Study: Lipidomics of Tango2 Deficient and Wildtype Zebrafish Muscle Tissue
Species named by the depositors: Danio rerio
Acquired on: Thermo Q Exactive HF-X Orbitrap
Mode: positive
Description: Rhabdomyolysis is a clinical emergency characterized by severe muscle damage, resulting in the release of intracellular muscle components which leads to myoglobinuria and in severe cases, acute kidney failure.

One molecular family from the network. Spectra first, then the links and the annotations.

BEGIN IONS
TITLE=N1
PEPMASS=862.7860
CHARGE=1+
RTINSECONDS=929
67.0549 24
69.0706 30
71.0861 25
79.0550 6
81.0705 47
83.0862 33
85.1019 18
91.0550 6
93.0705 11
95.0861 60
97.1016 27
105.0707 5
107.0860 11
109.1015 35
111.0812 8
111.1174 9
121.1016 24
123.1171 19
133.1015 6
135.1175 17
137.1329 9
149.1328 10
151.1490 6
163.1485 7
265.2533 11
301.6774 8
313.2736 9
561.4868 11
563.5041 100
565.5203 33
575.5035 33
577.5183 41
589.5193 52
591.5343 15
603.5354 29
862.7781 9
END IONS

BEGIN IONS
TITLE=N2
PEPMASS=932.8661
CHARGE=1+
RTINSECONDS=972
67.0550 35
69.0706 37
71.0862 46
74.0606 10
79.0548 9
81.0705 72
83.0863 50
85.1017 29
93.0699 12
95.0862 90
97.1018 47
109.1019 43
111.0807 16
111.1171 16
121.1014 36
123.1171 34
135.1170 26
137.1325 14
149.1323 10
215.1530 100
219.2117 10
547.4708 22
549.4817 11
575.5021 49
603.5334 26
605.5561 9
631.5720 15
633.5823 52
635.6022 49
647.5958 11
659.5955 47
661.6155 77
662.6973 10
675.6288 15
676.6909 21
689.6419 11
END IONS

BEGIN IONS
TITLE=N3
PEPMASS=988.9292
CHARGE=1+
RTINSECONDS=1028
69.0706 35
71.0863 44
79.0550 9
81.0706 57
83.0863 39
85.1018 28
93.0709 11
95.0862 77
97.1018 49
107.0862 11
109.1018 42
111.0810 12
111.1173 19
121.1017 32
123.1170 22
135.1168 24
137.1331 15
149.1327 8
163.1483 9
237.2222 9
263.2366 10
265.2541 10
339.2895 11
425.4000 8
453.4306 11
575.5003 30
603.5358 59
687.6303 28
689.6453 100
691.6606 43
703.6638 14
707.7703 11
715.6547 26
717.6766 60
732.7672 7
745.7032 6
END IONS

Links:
N1 to N3: +126.1432, +C9H18
N2 to N3: +56.0631, +C4H8

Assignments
N3: triacylglycerol; TG 60:2; C63H118O6; [M+NH4]+.
N1: [M+NH4]+ of TG 51:2, C54H100O6 (rule-based lipid annotation).
N2: Ion formula C59H114NO6+; adduct and structure open. Likely class: Glycerolipids.
